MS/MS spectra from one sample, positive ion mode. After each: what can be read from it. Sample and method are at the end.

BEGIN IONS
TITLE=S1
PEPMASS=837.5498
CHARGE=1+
239.2372 7 C16H31O+
265.2533 5 C18H33O+
313.2738 7 C19H37O3+
575.5032 57 C37H67O4+
576.5073 21
577.5190 100 C37H69O4+
578.5223 42
579.5261 8
END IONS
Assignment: Likely formula C43H81O13P ([M+H]+, ion C43H82O13P+). Likely class: Glycerophospholipids. Observed at 8.3 min.

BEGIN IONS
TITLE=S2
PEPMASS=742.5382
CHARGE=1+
263.2375 5 C18H31O+
265.2530 5 C18H33O+
306.2778 4 C20H36NO+
308.2959 3
601.5204 100 C39H69O4+
602.5233 43
603.5309 14 C39H71O4+
604.5350 4
END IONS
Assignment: Level 3: PE 36:3 | C41H76NO8P | [M+H]+. Observed at 8.8 min.

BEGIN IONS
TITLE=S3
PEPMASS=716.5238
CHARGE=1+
239.2357 3
263.2369 3
306.2801 5 C20H36NO+
337.2741 3
575.5045 100 C37H67O4+
576.5070 41
577.5153 12 C37H69O4+
END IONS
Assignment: Level 3: PE 34:2 | C39H74NO8P | [M+H]+. Observed at 8.6 min.

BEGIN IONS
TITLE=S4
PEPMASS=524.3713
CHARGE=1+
86.0973 3
104.1070 22 C5H14NO+
124.9994 5 C2H6O4P+
184.0730 100 C5H15NO4P+
185.0763 6
258.1104 3
341.3056 4 C21H41O3+
506.3605 5 C26H53NO6P+ loss of H2O
524.3709 28 C26H55NO7P+ (precursor)
END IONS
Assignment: Lipid: LPC 18:0 (C26H54NO7P, [M+H]+). The spectrum gives chain length, not branching or attachment site. Observed at 7.7 min.

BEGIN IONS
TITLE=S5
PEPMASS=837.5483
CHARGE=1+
239.2382 7
265.2548 5
313.2737 4 C19H37O3+
573.4959 4
574.4933 8
575.4979 14
576.5122 4
577.5197 100 C37H69O4+
578.5226 44
579.5257 11
END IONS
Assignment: Likely formula C43H81O13P ([M+H]+, ion C43H82O13P+). Likely class: Glycerophospholipids. Observed at 7.5 min.

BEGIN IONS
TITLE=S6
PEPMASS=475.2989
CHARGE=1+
147.1182 5
175.0092 4
184.0734 4
251.0461 95 C12H12O4P+
252.0497 13
269.0605 4
307.1093 100 C16H20O4P+
308.1124 20
316.9943 4
363.1708 79 C20H28O4P+
364.1778 18 C20H29O4P+•
419.2388 10
END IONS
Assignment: Likely formula C28H43O4P ([M+H]+, ion C28H44O4P+). Likely class: Organic phosphoric acids and derivatives. Observed at 8.3 min.
Ranked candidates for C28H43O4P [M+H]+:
0.30 bis(2,4-ditert-butylphenyl) hydrogen phosphate, CC(C)(C)c1ccc(OP(=O)(O)Oc2ccc(C(C)(C)C)cc2C(C)(C)C)c(C(C)(C)C)c1
0.07 bis(2,6-ditert-butylphenyl) hydrogen phosphate, CC(C)(C)c1cccc(C(C)(C)C)c1OP(=O)(O)Oc1c(C(C)(C)C)cccc1C(C)(C)C
0.04 CC(C)(C)CC(C)(C)c1ccc(OP(=O)(O)Oc2ccc(C(C)(C)CC(C)(C)C)cc2)cc1
0.03 bis(3,5-ditert-butylphenyl) hydrogen phosphate, CC(C)(C)c1cc(OP(=O)(O)Oc2cc(C(C)(C)C)cc(C(C)(C)C)c2)cc(C(C)(C)C)c1
0.56 none of these

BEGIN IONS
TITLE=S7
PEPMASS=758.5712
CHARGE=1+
184.0719 100 C5H15NO4P+
185.0726 4
397.3805 14 C29H49+
398.3873 3
758.5695 12 C42H81NO8P+ (precursor)
END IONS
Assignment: Fragments are those of a phosphatidylcholine. Mass fits PC 34:2, C42H80NO8P, as [M+H]+. Observed at 7.7 min.

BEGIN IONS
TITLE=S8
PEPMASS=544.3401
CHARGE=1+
86.0970 4 C5H12N+
104.1070 45 C5H14NO+
146.9823 11 C2H5NaO4P+
184.0736 5
339.2904 21 C21H39O3+
340.2923 4
475.2125 6
485.2637 100 C23H43NaO7P+ loss of C3H9N
486.2673 30
487.2647 5
504.2715 3
504.3462 9 C26H51NO6P+ loss of HNaO
505.3495 4
511.7909 5
512.2841 3
541.3217 6
541.8353 6
542.3240 3
544.3382 21 C26H52NNaO7P+ (precursor)
END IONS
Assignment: Likely formula C26H52NO7P ([M+Na]+, ion C26H52NNaO7P+). Likely class: Glycerophospholipids. Observed at 7.2 min.

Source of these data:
Source given for the study: food metagenome
Instrument: maXis
Method: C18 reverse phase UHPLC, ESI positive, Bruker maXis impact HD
Material: Brazil_nuts
Setting: solid material, frozen
Food category: food_source_plant
Extract: ethanol-water (19:1)
Dataset: GFOP - Food - Beverage - Data set 1
